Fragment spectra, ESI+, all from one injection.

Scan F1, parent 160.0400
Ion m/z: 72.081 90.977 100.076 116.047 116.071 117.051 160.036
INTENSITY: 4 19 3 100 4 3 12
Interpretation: No annotation. Eluted at 432 s.

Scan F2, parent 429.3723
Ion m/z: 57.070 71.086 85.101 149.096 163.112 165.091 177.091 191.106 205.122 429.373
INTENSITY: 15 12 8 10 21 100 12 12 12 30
ion: [C4H9+] [C5H11+] [C6H13+] [C10H13O+] [C11H15O+] [C10H13O2+] [C11H13O2+] [C12H15O2+] [C13H17O2+] [C29H49O2+ (precursor)]
Interpretation: Ion formula C29H49O2+; adduct and structure open. Likely class: Prenol lipids. Eluted at 434 s.

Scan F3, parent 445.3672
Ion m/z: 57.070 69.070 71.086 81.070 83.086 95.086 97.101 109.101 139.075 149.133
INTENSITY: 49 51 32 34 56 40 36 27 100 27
ion: [C4H9+] [C5H9+] [C5H11+] [C6H9+] [C6H11+] [C7H11+] [C7H13+] [C8H13+] [C8H11O2+] [C11H17+]
Interpretation: Ion formula C29H49O3+; adduct and structure open. Eluted at 421 s.

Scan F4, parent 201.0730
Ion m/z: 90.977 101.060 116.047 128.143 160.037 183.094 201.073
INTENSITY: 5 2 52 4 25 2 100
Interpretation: Not annotated. Eluted at 433 s.

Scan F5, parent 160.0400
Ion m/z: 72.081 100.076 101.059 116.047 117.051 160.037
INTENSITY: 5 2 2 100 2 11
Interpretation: No annotation. Eluted at 411 s.

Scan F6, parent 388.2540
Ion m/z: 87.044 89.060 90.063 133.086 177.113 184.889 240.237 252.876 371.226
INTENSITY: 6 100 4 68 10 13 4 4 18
ion: [C4H7O2+] [C4H9O2+ (*CCOCCO)] - [C6H13O3+ (*CCOCCOCCO)] - - - - [C16H35O9+]
Interpretation: [M+NH4]+ of C16H34O9: Octaethylene glycol, OCCOCCOCCOCCOCCOCCOCCOCCO. Likely class: Organooxygen compounds. Eluted at 449 s.
Possible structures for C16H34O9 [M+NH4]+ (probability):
Octaethylene glycol, OCCOCCOCCOCCOCCOCCOCCOCCO, p=91%
other, p=9%

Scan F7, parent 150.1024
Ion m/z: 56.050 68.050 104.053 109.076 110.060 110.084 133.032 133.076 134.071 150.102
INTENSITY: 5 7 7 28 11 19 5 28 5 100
ion: [C3H6N+] [C4H6N+] - [C6H9N2+] - - - [C8H9N2+] [C7H8N3+] [C8H12N3+ (precursor)]
Interpretation: Ion formula C8H12N3+; adduct and structure open. Eluted at 471 s.

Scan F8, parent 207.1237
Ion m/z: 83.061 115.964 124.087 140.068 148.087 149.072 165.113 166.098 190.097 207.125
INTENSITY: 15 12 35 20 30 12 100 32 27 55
ion: [C4H7N2+] - [C6H10N3+] - [C8H10N3+] [C8H9N2O+] [C8H13N4+] [C8H12N3O+] [C10H12N3O+] [C10H15N4O+ (precursor)]
Interpretation: Ion formula C10H15N4O+; adduct and structure open. Eluted at 465 s.

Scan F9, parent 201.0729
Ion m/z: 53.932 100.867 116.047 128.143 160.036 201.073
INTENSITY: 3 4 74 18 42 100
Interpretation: Not annotated. Eluted at 415 s.

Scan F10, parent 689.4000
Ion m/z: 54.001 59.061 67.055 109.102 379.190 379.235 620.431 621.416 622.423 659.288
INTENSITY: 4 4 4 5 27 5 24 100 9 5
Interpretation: Unassigned. Eluted at 479 s.

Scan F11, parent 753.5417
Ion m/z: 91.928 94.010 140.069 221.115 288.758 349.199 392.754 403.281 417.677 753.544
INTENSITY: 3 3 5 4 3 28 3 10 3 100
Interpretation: Unassigned. Eluted at 414 s.

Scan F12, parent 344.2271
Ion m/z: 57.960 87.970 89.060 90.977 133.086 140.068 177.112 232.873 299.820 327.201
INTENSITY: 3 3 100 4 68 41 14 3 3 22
ion: - - [C4H9O2+ (*CCOCCO)] - [C6H13O3+ (*CCOCCOCCO)] - [C8H17O4+ (*CCOCCOCCOCCO)] - - [C14H31O8+]
Interpretation: [M+NH4]+ of C14H30O8: heptaethylene glycol, OCCOCCOCCOCCOCCOCCOCCO. Likely class: Organooxygen compounds. Eluted at 471 s.
Possible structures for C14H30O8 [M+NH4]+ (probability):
heptaethylene glycol, OCCOCCOCCOCCOCCOCCOCCO, p=92%
other, p=8%

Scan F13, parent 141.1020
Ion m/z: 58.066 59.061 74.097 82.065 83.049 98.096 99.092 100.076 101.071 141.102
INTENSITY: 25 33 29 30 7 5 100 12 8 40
ion: [C3H8N+] [C2H7N2+] [C4H12N+] [C5H8N+] [C5H7O+] [C6H12N+] [C5H11N2+] [C5H10NO+] [C4H9N2O+] [C7H13N2O+ (precursor)]
Interpretation: Ion formula C7H13N2O+; adduct and structure open. Eluted at 490 s.

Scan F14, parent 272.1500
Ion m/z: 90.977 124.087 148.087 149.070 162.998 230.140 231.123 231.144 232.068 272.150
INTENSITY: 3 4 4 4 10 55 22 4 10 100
ion: - [C6H10N3+] [C8H10N3+] [C8H9N2O+] - [C12H16N5+] [C12H15N4O+] - - [C14H18N5O+ (precursor)]
Interpretation: Ion formula C14H18N5O+; adduct and structure open. This ion alone may not settle the call. Eluted at 467 s.

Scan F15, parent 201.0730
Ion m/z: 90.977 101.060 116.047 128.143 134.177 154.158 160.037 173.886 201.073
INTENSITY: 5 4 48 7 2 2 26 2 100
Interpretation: Not annotated. Eluted at 444 s.

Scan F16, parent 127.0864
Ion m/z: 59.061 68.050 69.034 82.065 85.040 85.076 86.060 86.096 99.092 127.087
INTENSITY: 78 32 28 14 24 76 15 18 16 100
ion: [C2H7N2+] [C4H6N+] [C4H5O+] [C5H8N+] [C3H5N2O+] [C4H9N2+] [C4H8NO+] - [C5H11N2+] [C6H11N2O+ (precursor)]
Interpretation: Ion formula C6H11N2O+; adduct and structure open. Eluted at 441 s.

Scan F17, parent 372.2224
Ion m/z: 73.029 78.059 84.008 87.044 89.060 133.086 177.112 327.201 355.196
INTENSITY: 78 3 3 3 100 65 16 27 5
ion: [C3H5O2+] - - - [C4H9O2+] [C6H13O3+] [C8H17O4+] [C14H31O8+] [C15H31O9+]
Interpretation: C15H34NO9+; most likely C15H30O9 as [M+NH4]+. No structure assigned. Likely class: Carboxylic acids and derivatives. Eluted at 416 s.
Possible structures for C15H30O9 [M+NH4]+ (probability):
O=COCCOCCOCCOCCOCCOCCOCCO (in silico), p=22%
O=C(O)CCOCCOCCOCCOCCOCCOCCO, p=5%
other, p=73%

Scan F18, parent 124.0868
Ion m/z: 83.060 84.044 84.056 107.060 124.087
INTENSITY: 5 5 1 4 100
ion: [C4H7N2+] - [C3H6N3+] [C6H7N2+] [C6H10N3+ (precursor)]
Interpretation: Ion formula C6H10N3+; adduct and structure open. Likely class: Diazines. Eluted at 411 s.

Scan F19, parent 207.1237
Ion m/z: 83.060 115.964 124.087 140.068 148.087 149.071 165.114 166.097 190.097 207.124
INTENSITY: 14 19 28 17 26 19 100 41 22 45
ion: [C4H7N2+] - [C6H10N3+] [C5H8N4O+•] [C8H10N3+] [C8H9N2O+] [C8H13N4+] [C8H12N3O+] [C10H12N3O+] [C10H15N4O+ (precursor)]
Interpretation: Ion formula C10H15N4O+; adduct and structure open. Eluted at 445 s.

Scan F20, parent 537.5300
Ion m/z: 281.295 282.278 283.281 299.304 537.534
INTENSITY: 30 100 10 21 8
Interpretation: Not annotated. Eluted at 487 s.

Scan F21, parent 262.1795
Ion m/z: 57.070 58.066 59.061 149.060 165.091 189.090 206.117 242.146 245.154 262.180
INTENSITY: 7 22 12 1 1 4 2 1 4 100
ion: [C4H9+] [C3H8N+] - [C9H9O2+] [C10H13O2+] - [C12H16NO2+] - [C16H21O2+] [C16H24NO2+ (precursor)]
Interpretation: Ion formula C16H24NO2+; adduct and structure open. Eluted at 445 s.

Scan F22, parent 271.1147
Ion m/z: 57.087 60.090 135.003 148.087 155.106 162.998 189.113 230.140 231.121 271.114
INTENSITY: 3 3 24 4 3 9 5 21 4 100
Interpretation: Unknown. Eluted at 484 s.

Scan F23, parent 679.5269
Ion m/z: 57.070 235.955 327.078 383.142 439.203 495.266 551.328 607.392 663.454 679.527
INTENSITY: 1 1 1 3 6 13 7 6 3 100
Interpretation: Not annotated. Eluted at 455 s.

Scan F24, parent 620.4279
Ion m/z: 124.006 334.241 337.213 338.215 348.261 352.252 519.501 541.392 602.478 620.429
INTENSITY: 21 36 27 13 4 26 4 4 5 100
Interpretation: Unassigned. Eluted at 451 s.

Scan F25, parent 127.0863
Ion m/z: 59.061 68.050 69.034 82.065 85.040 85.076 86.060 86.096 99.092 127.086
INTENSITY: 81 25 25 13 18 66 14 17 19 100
ion: [C2H7N2+] [C4H6N+] [C4H5O+] [C5H8N+] [C3H5N2O+] [C4H9N2+] [C4H8NO+] - [C5H11N2+] [C6H11N2O+ (precursor)]
Interpretation: C6H11N2O+; most likely C6H10N2O as [M+H]+. No structure assigned. Eluted at 475 s.
Possible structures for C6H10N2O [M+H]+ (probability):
2,4-dimethyl-4,5-dihydro-1H-pyrimidin-6-one, CC1=NC(C)CC(=O)N1, p=45%
2-methyl-1,4,5,6-tetrahydro-1,3-diazepin-7-one, CC1=NCCCC(=O)N1, p=6%
other, p=49%

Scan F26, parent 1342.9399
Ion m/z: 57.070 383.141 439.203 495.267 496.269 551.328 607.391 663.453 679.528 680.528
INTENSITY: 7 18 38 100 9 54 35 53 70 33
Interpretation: Unassigned. Eluted at 454 s.

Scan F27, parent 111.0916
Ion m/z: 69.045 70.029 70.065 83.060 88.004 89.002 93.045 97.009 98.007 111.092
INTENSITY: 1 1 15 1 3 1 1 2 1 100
ion: [C3H5N2+] - [C4H8N+] [C4H7N2+] - - - - - [C6H11N2+ (precursor)]
Interpretation: Ion formula C6H11N2+; adduct and structure open. Eluted at 476 s.

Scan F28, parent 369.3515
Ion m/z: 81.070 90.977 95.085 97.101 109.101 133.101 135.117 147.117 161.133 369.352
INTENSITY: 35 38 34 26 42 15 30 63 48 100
ion: [C6H9+] - [C7H11+] [C7H13+] [C8H13+] [C10H13+] [C10H15+] [C11H15+] [C12H17+] [C27H45+ (precursor)]
Interpretation: Ion formula C27H45+; adduct and structure open. Likely class: Steroids and steroid derivatives. Eluted at 467 s.

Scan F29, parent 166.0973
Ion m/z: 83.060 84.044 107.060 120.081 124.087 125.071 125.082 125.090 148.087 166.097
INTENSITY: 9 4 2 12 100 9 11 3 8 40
ion: [C4H7N2+] - - - [C6H10N3+] [C6H9N2O+] - - [C8H10N3+] [C8H12N3O+ (precursor)]
Interpretation: C8H12N3O+; most likely C8H11N3O as [M+H]+. No structure assigned. Eluted at 438 s.
Possible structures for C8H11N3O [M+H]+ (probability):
N-(2,5-dimethylpyrimidin-4-yl)acetamide, CC(=O)Nc1nc(C)ncc1C (in silico), p=9%
CC(=O)Nc1cnc(C)nc1C (in silico), p=4%
CC(=O)Nc1nc(C)cnc1C (in silico), p=4%
other, p=83%

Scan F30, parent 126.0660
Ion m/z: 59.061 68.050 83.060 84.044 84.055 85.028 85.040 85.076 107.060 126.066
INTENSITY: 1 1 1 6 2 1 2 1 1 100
ion: [C2H7N2+] [C4H6N+] [C4H7N2+] [C4H6NO+] [C3H6N3+] - [C3H5N2O+] - - [C5H8N3O+ (precursor)]
Interpretation: Ion formula C5H8N3O+; adduct and structure open. Eluted at 409 s.

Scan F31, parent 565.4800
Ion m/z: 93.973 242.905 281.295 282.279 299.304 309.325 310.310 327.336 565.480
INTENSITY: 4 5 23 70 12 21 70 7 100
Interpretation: No confident match or formula. Eluted at 465 s.

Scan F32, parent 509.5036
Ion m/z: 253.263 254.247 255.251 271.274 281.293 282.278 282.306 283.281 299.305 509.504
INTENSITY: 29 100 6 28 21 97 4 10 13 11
ion: [C16H33N2+] [C16H32NO+] - [C16H35N2O+] - [C18H36NO+] - - [C18H39N2O+] [C32H65N2O2+ (precursor)]
Interpretation: C32H65N2O2+; most likely C32H64N2O2 as [M+H]+. No structure assigned. Likely class: Fatty Acyls. Eluted at 437 s.
Possible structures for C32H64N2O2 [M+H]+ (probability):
N-[2-(tetradecanoylamino)ethyl]hexadecanamide, CCCCCCCCCCCCCCCC(=O)NCCNC(=O)CCCCCCCCCCCCC, p=50%
other, p=50%

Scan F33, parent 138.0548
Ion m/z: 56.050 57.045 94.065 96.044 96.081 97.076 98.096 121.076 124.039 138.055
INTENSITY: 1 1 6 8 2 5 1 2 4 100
ion: [C3H6N+] - [C6H8N+] [C5H6NO+] - - - - [C6H6NO2+] [C7H8NO2+ (precursor)]
Interpretation: Ion formula C7H8NO2+; adduct and structure open. Likely class: Pyridines and derivatives. Eluted at 490 s.

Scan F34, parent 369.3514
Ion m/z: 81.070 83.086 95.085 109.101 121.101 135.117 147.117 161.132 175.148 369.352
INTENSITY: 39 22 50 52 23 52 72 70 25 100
ion: [C6H9+] [C6H11+] [C7H11+] [C8H13+] [C9H13+] [C10H15+] [C11H15+] [C12H17+] [C13H19+] [C27H45+ (precursor)]
Interpretation: Ion formula C27H45+; adduct and structure open. Likely class: Steroids and steroid derivatives. Eluted at 423 s.

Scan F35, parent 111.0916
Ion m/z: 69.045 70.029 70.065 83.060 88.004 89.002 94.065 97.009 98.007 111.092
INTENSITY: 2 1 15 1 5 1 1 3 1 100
ion: [C3H5N2+] - [C4H8N+] [C4H7N2+] - - [C6H8N+] - - [C6H11N2+ (precursor)]
Interpretation: Ion formula C6H11N2+; adduct and structure open. Eluted at 454 s.

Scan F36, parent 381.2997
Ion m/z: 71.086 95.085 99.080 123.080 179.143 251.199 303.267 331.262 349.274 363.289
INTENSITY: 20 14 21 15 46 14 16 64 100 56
ion: [C5H11+] [C7H11+] [C6H11O+] [C8H11O+] [C12H19O+] [C16H27O2+] [C21H35O+] [C22H35O2+] [C22H37O3+] [C23H39O3+]
Interpretation: Ion formula C23H41O4+; adduct and structure open. Eluted at 402 s.

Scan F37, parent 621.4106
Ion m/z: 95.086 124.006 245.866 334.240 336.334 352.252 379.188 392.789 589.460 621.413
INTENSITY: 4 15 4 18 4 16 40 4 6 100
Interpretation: No confident match or formula. Eluted at 474 s.

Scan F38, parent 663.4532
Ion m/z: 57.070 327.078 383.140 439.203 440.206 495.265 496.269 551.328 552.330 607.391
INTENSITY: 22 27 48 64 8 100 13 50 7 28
ion: - [C18H16O4P+] [C22H24O4P+] [C26H32O4P+] - [C30H40O4P+] - [C34H48O4P+] - [C38H56O4P+]
Interpretation: [M+H]+ of Tris(2,4-di-tert-butylphenyl)phosphate (C42H63O4P); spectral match. CC(C)(C)c1ccc(OP(=O)(Oc2ccc(C(C)(C)C)cc2C(C)(C)C)Oc2ccc(C(C)(C)C)cc2C(C)(C)C)c(C(C)(C)C)c1. (Organic phosphoric acids and derivatives). Eluted at 453 s.

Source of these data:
Source given for the study: environmental samples
Instrument: Q Exactive
Preparation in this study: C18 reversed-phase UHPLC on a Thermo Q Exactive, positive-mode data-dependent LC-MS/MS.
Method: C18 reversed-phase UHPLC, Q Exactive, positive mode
Title: EMP 500 Metabolomics
Tags: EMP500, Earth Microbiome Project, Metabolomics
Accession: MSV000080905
